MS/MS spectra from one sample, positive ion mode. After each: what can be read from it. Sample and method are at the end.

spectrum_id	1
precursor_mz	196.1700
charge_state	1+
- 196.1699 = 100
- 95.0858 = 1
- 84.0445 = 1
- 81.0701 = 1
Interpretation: Composition C12H22NO+; not identified further. RT = 7.0 min Collision energy 30.
Peaks:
  m/z 81.0701 C6H9+
  m/z 84.0445 C4H6NO+
  m/z 95.0858 C7H11+
  m/z 196.1699 C12H22NO+ (precursor)

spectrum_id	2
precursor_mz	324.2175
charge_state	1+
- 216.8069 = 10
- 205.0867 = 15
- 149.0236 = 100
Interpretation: Composition C18H30NO4+; not identified further. RT = 6.9 min Collision energy 30.
Candidates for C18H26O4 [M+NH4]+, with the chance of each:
  Dipentyl phthalate, CCCCCOC(=O)c1ccccc1C(=O)OCCCCC (0.10)
  other (0.90)
Peaks:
  m/z 149.0236 C8H5O3+

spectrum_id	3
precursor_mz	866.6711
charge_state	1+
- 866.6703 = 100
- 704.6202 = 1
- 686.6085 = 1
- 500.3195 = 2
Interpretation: C48H93NNaO10+; most likely C48H93NO10 as [M+Na]+. No structure assigned. RT = 6.8 min Collision energy 30.
Peaks:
  m/z 500.3195 C24H47NNaO8+
  m/z 686.6085 C42H81NNaO4+
  m/z 704.6202 C44H82NO5+
  m/z 866.6703 C48H93NNaO10+ (precursor)

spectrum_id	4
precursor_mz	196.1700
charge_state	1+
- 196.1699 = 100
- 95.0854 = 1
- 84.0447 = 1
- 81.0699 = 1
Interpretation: Composition C12H22NO+; not identified further. RT = 6.9 min Collision energy 30.
Peaks:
  m/z 81.0699 C6H9+
  m/z 84.0447 C4H6NO+
  m/z 95.0854 C7H11+
  m/z 196.1699 C12H22NO+ (precursor)

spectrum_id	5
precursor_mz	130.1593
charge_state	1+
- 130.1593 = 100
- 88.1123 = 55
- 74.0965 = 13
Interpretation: Composition C8H20N+; not identified further. RT = 6.8 min Collision energy 30.
Peaks:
  m/z 74.0965 C4H12N+ (C4H8 lost)
  m/z 88.1123 C5H14N+ (C3H6 lost)
  m/z 130.1593 C8H20N+ (precursor)

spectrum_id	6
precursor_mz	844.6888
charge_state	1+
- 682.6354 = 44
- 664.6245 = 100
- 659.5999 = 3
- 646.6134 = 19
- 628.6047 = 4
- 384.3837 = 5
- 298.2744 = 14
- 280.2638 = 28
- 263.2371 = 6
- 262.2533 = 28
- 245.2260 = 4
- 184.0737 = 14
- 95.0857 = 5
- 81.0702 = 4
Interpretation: C48H94NO10+; most likely C48H93NO10 as [M+H]+. No structure assigned. RT = 6.8 min Collision energy 30.
Peaks:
  m/z 81.0702 C6H9+
  m/z 95.0857 C7H11+
  m/z 184.0737 C9H12O4+•
  m/z 245.2260 C18H29+
  m/z 262.2533 C18H32N+
  m/z 263.2371 C18H31O+
  m/z 280.2638 C18H34NO+
  m/z 298.2744 C18H36NO2+
  m/z 384.3837 C24H50NO2+
  m/z 646.6134 C42H80NO3+
  m/z 664.6245 C42H82NO4+
  m/z 682.6354 C42H84NO5+

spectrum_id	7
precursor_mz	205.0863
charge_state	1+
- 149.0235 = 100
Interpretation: Composition C12H13O3+; not identified further. May be an in-source fragment. RT = 6.9 min Collision energy 30.
Peaks:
  m/z 149.0235 C8H5O3+ (C4H8 lost)

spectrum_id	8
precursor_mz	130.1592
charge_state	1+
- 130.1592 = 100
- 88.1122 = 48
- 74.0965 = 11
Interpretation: Composition C8H20N+; not identified further. RT = 6.8 min Collision energy 30.
Peaks:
  m/z 74.0965 C4H12N+ (C4H8 lost)
  m/z 88.1122 C5H14N+ (C3H6 lost)
  m/z 130.1592 C8H20N+ (precursor)

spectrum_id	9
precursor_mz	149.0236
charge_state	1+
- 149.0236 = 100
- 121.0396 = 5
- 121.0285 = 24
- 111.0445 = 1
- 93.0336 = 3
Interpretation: Composition C8H5O3+; not identified further. RT = 6.9 min Collision energy 30.
Peaks:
  m/z 93.0336 C6H5O+ (C2O2 lost)
  m/z 121.0285 C7H5O2+ (CO lost)
  m/z 149.0236 C8H5O3+ (precursor)

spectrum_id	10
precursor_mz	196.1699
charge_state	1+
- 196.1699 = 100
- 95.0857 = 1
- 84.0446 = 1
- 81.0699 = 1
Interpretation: Composition C12H22NO+; not identified further. RT = 6.8 min Collision energy 30.
Peaks:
  m/z 81.0699 C6H9+
  m/z 84.0446 C4H6NO+
  m/z 95.0857 C7H11+
  m/z 196.1699 C12H22NO+ (precursor)

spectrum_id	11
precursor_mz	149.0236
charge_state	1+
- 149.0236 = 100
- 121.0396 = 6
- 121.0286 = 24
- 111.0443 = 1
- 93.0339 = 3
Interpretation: Composition C8H5O3+; not identified further. RT = 7.0 min Collision energy 30.
Peaks:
  m/z 93.0339 C6H5O+ (C2O2 lost)
  m/z 121.0286 C7H5O2+ (CO lost)
  m/z 149.0236 C8H5O3+ (precursor)

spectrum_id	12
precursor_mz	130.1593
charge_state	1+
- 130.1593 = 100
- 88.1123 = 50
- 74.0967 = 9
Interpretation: Composition C8H20N+; not identified further. Class: Organonitrogen compounds. RT = 6.9 min Collision energy 30.
Peaks:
  m/z 74.0967 C4H12N+ (C4H8 lost)
  m/z 88.1123 C5H14N+ (C3H6 lost)
  m/z 130.1593 C8H20N+ (precursor)

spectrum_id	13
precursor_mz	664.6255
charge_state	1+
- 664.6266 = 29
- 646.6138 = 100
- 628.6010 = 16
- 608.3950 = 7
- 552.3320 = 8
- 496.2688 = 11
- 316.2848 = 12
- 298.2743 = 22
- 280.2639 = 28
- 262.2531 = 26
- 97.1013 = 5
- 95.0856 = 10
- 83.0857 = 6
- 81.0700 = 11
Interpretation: C42H82NO4+; most likely C42H81NO4 as [M+H]+. No structure assigned. RT = 6.9 min Collision energy 30.
Peaks:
  m/z 81.0700 C6H9+
  m/z 83.0857 C6H11+
  m/z 95.0856 C7H11+
  m/z 97.1013 C7H13+
  m/z 262.2531 C18H32N+
  m/z 280.2639 C18H34NO+
  m/z 298.2743 C18H36NO2+
  m/z 316.2848 C18H38NO3+
  m/z 646.6138 C42H80NO3+ (H2O lost)
  m/z 664.6266 C42H82NO4+ (precursor)

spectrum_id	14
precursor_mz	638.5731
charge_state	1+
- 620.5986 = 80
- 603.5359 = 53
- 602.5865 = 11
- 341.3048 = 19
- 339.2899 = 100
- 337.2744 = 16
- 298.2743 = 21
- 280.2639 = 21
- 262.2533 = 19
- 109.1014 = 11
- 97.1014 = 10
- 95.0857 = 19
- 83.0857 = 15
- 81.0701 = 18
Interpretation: Composition C39H76NO5+; not identified further. RT = 6.9 min Collision energy 30.
Peaks:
  m/z 81.0701 C6H9+
  m/z 83.0857 C6H11+
  m/z 95.0857 C7H11+
  m/z 97.1014 C7H13+
  m/z 109.1014 C8H13+
  m/z 262.2533 C18H32N+
  m/z 280.2639 C18H34NO+
  m/z 298.2743 C18H36NO2+
  m/z 337.2744 C21H37O3+
  m/z 339.2899 C21H39O3+
  m/z 341.3048 C21H41O3+
  m/z 603.5359 C39H71O4+ (H2O + NH3 lost)

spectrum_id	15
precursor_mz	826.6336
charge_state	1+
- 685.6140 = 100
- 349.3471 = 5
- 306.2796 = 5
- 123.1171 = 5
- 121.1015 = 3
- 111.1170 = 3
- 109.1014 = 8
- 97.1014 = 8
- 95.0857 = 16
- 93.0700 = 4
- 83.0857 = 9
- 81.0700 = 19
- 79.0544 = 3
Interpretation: PE 42:3, C47H88NO8P, [M+H]+; phosphatidylethanolamine by its class-specific fragments. RT = 7.0 min Collision energy 30.
Peaks:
  m/z 81.0700 C6H9+
  m/z 83.0857 C6H11+
  m/z 95.0857 C7H11+
  m/z 97.1014 C7H13+
  m/z 109.1014 C8H13+
  m/z 123.1171 C9H15+
  m/z 306.2796 C20H36NO+
  m/z 349.3471 C24H45O+
  m/z 685.6140 C45H81O4+

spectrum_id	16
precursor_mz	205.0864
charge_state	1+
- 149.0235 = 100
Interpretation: Composition C12H13O3+; not identified further. RT = 6.9 min Collision energy 30.
Peaks:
  m/z 149.0235 C8H5O3+ (C4H8 lost)

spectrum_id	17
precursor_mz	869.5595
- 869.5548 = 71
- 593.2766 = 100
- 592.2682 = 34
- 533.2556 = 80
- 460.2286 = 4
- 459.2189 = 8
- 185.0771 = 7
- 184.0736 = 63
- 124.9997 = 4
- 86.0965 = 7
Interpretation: Not annotated. RT = 6.8 min Collision energy 30.

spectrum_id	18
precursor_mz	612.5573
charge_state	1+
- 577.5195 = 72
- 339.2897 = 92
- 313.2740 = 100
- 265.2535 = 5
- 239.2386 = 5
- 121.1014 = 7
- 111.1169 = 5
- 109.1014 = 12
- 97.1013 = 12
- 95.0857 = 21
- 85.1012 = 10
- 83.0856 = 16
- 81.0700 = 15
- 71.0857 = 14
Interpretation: diacylglycerol; DG 16:0_18:1; C37H70O5; [M+NH4]+. RT = 6.8 min Collision energy 30.
Peaks:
  m/z 71.0857 C5H11+
  m/z 81.0700 C6H9+
  m/z 83.0856 C6H11+
  m/z 85.1012 C6H13+
  m/z 95.0857 C7H11+
  m/z 97.1013 C7H13+
  m/z 109.1014 C8H13+
  m/z 111.1169 C8H15+
  m/z 121.1014 C9H13+
  m/z 265.2535 C18H33O+
  m/z 313.2740 C19H37O3+
  m/z 339.2897 C21H39O3+
  m/z 577.5195 C37H69O4+ (H2O + NH3 lost)

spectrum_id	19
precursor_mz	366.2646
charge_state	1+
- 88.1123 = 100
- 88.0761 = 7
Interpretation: Ion formula probably C21H36NO4+. RT = 7.0 min Collision energy 30.
Peaks:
  m/z 88.0761 C4H10NO+
  m/z 88.1123 C5H14N+

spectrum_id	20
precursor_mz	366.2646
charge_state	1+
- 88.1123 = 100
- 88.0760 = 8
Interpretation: Ion formula probably C21H36NO4+. RT = 6.9 min Collision energy 30.
Peaks:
  m/z 88.0760 C4H10NO+
  m/z 88.1123 C5H14N+

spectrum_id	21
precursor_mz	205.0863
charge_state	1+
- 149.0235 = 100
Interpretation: Composition C12H13O3+; not identified further. May be an in-source fragment. RT = 6.8 min Collision energy 30.
Peaks:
  m/z 149.0235 C8H5O3+ (C4H8 lost)

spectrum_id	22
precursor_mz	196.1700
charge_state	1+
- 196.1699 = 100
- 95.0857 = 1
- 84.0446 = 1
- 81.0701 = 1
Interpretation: Composition C12H22NO+; not identified further. RT = 6.9 min Collision energy 30.
Peaks:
  m/z 81.0701 C6H9+
  m/z 84.0446 C4H6NO+
  m/z 95.0857 C7H11+
  m/z 196.1699 C12H22NO+ (precursor)

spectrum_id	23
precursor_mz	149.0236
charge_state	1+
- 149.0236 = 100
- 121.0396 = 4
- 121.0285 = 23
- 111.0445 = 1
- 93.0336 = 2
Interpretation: Composition C8H5O3+; not identified further. RT = 6.8 min Collision energy 30.
Peaks:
  m/z 93.0336 C6H5O+ (C2O2 lost)
  m/z 121.0285 C7H5O2+ (CO lost)
  m/z 149.0236 C8H5O3+ (precursor)

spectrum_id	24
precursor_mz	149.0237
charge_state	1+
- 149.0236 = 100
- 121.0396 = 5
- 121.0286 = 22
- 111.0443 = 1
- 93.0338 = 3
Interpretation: Composition C8H5O3+; not identified further. RT = 6.9 min Collision energy 30.
Peaks:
  m/z 93.0338 C6H5O+ (C2O2 lost)
  m/z 121.0286 C7H5O2+ (CO lost)
  m/z 149.0236 C8H5O3+ (precursor)

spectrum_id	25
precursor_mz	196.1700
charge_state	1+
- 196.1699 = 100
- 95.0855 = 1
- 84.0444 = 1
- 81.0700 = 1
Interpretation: Composition C12H22NO+; not identified further. RT = 6.8 min Collision energy 30.
Peaks:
  m/z 81.0700 C6H9+
  m/z 84.0444 C4H6NO+
  m/z 95.0855 C7H11+
  m/z 196.1699 C12H22NO+ (precursor)

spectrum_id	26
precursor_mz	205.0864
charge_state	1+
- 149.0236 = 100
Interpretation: Composition C12H13O3+; not identified further. RT = 6.9 min Collision energy 30.
Peaks:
  m/z 149.0236 C8H5O3+ (C4H8 lost)

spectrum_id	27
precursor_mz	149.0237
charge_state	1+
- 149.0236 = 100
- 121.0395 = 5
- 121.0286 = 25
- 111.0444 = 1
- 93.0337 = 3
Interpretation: Composition C8H5O3+; not identified further. RT = 6.8 min Collision energy 30.
Peaks:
  m/z 93.0337 C6H5O+ (C2O2 lost)
  m/z 121.0286 C7H5O2+ (CO lost)
  m/z 149.0236 C8H5O3+ (precursor)

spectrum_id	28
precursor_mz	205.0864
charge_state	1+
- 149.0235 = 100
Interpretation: Composition C12H13O3+; not identified further. May be an in-source fragment. RT = 7.0 min Collision energy 30.
Peaks:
  m/z 149.0235 C8H5O3+ (C4H8 lost)

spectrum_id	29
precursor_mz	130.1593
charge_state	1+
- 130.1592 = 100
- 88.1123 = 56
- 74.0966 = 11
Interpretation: Composition C8H20N+; not identified further. Class: Organonitrogen compounds. RT = 7.0 min Collision energy 30.
Peaks:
  m/z 74.0966 C4H12N+ (C4H8 lost)
  m/z 88.1123 C5H14N+ (C3H6 lost)
  m/z 130.1592 C8H20N+ (precursor)

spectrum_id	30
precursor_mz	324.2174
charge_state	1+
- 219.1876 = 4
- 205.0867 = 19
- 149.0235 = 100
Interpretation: Composition C18H30NO4+; not identified further. RT = 6.8 min Collision energy 30.
Peaks:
  m/z 149.0235 C8H5O3+

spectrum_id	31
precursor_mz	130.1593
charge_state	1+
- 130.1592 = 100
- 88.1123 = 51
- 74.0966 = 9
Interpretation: Composition C8H20N+; not identified further. RT = 6.9 min Collision energy 30.
Peaks:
  m/z 74.0966 C4H12N+ (C4H8 lost)
  m/z 88.1123 C5H14N+ (C3H6 lost)
  m/z 130.1592 C8H20N+ (precursor)

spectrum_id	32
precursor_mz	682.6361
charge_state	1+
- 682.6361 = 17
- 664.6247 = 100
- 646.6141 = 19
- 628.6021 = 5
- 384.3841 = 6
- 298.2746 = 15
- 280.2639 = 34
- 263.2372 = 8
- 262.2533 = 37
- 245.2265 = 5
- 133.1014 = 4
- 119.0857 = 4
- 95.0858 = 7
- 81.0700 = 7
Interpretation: Composition C42H84NO5+; not identified further. RT = 6.8 min Collision energy 30.
Peaks:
  m/z 81.0700 C6H9+
  m/z 95.0858 C7H11+
  m/z 133.1014 C10H13+
  m/z 245.2265 C18H29+
  m/z 262.2533 C18H32N+
  m/z 263.2372 C18H31O+
  m/z 280.2639 C18H34NO+
  m/z 298.2746 C18H36NO2+
  m/z 384.3841 C24H50NO2+
  m/z 628.6021 C42H78NO2+ (3 H2O lost)
  m/z 646.6141 C42H80NO3+ (2 H2O lost)
  m/z 664.6247 C42H82NO4+ (H2O lost)
  m/z 682.6361 C42H84NO5+ (precursor)

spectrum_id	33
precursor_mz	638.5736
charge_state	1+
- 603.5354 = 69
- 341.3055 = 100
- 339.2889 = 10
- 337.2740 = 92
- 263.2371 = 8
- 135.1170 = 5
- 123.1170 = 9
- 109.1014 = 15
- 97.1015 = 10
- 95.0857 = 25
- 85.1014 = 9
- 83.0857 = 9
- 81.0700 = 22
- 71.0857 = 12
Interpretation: Fragments are those of a diacylglycerol. Mass fits DG 18:0_18:2, C39H72O5, as [M+NH4]+. RT = 7.0 min Collision energy 30.
Peaks:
  m/z 71.0857 C5H11+
  m/z 81.0700 C6H9+
  m/z 83.0857 C6H11+
  m/z 85.1014 C6H13+
  m/z 95.0857 C7H11+
  m/z 97.1015 C7H13+
  m/z 109.1014 C8H13+
  m/z 123.1170 C9H15+
  m/z 135.1170 C10H15+
  m/z 263.2371 C18H31O+
  m/z 337.2740 C21H37O3+
  m/z 341.3055 C21H41O3+
  m/z 603.5354 C39H71O4+ (H2O + NH3 lost)

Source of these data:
Organism or sample type: Arabidopsis thaliana
Mass spectrometer: Thermo Q Exactive HF hybrid Orbitrap
Material: plant tissue
Method: lipidomics, CSH C18, positive mode
Data set: Arabidopsis Nit1 knockout metabolomics
